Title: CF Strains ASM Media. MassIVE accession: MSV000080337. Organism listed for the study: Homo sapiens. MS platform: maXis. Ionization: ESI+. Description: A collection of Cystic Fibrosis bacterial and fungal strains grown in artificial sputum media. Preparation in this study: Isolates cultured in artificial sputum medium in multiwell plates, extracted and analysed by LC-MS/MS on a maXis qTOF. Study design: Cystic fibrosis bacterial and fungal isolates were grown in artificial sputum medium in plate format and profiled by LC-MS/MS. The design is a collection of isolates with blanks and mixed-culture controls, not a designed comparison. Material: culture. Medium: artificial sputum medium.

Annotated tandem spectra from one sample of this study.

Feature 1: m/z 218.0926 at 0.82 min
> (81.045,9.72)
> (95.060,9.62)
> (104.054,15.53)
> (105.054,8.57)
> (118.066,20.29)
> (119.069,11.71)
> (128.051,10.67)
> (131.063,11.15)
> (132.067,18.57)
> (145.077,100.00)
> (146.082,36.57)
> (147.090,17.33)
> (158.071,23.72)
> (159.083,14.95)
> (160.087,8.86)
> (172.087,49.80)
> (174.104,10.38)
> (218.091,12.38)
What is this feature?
Likely formula C11H11N3O2 ([M+H]+, ion C11H12N3O2+). Estimated probability 0.96.
Peaks:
218.091 = C11H12N3O2+ precursor
174.104 = C10H12N3+
172.087 = C10H10N3+
160.087 = C9H10N3+
158.071 = C9H8N3+
145.077 = C9H9N2+
118.066 = C8H8N+
95.060 = C5H7N2+
81.045 = C4H5N2+

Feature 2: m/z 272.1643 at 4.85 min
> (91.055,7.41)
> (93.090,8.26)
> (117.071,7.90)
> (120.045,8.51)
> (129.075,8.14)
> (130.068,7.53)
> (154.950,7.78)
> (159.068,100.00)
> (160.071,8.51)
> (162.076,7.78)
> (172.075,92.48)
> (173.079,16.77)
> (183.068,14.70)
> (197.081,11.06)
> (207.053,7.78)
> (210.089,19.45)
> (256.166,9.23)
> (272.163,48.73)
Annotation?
Likely formula C17H21NO2 ([M+H]+, ion C17H22NO2+). Likely class: Quinolines and derivatives. Estimated probability 0.93.
Peaks:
272.163 = C17H22NO2+ precursor
172.075 = C11H10NO+
120.045 = C7H6NO+
117.071 = C9H9+
91.055 = C7H7+

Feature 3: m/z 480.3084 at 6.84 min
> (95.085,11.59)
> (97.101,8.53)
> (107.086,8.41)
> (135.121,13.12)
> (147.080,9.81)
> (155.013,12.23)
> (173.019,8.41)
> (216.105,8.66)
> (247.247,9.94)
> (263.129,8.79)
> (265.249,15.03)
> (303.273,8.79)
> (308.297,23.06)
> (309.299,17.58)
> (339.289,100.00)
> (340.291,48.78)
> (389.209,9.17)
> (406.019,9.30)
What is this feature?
[M+H]+ of LPE 18:1, C23H46NO7P (rule-based lipid annotation).
Peaks:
339.289 = C21H39O3+
308.297 = C20H38NO+
263.129 = C15H19O4+
147.080 = C10H11O+
107.086 = C8H11+
97.101 = C7H13+
95.085 = C7H11+

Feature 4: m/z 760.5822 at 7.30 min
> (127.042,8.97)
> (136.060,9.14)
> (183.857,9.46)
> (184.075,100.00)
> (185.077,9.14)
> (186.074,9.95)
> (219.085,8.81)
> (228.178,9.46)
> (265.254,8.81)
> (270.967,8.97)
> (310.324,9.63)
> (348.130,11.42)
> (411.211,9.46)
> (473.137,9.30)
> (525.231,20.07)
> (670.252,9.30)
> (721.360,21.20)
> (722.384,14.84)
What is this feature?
Lipid: PC 34:1 (C42H82NO8P, [M+H]+).
Peaks:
265.254 = C18H33O+
184.075 = C12H10NO+
136.060 = C4H10NO4+

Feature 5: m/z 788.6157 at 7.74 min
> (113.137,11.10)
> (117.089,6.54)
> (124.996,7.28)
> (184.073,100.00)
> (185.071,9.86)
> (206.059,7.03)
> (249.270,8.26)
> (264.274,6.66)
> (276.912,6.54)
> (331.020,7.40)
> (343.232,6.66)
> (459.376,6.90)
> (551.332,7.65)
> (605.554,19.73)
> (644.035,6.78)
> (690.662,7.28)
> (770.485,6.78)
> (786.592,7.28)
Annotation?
[M+H]+ of PC 36:1, C44H86NO8P (rule-based lipid annotation).
Peaks:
184.073 = C5H15NO4P+

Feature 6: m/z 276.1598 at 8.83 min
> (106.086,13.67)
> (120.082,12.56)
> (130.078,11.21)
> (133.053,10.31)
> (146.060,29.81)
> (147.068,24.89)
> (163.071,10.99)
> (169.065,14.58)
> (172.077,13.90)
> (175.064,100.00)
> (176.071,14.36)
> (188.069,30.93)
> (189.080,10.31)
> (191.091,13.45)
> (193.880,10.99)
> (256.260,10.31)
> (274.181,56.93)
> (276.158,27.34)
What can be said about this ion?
Likely formula C16H21NO3 ([M+H]+, ion C16H22NO3+). Estimated probability 0.93.
Peaks:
276.158 = C16H22NO3+ precursor
188.069 = C11H10NO2+
176.071 = C10H10NO2+
172.077 = C11H10NO+
146.060 = C9H8NO+
106.086 = C4H12NO2+

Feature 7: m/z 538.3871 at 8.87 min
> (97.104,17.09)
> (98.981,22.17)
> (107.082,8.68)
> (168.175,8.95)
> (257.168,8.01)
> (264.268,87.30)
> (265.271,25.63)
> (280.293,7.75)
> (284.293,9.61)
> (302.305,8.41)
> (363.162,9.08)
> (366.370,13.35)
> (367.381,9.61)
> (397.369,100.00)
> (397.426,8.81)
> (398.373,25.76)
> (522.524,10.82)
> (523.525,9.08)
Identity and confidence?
Level 3: LPE 22:0 | C27H56NO7P | [M+H]+. Branching and the place of the chain on the backbone are not determined.
Peaks:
397.369 = C25H49O3+
302.305 = C18H40NO2+
284.293 = C18H38NO+
264.268 = C18H34N+
168.175 = C11H22N+

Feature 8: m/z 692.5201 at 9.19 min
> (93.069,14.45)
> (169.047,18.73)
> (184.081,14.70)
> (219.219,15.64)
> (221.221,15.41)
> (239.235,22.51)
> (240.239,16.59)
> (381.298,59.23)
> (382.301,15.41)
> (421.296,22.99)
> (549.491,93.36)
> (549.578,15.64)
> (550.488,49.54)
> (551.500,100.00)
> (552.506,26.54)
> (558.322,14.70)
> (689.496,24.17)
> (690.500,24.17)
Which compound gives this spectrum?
Fragments are those of a phosphatidylethanolamine. Mass fits PE 32:0, C37H74NO8P, as [M+H]+.
Peaks:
551.500 = C35H67O4+
549.491 = C35H65O4+
381.298 = C23H41O4+
93.069 = C7H9+
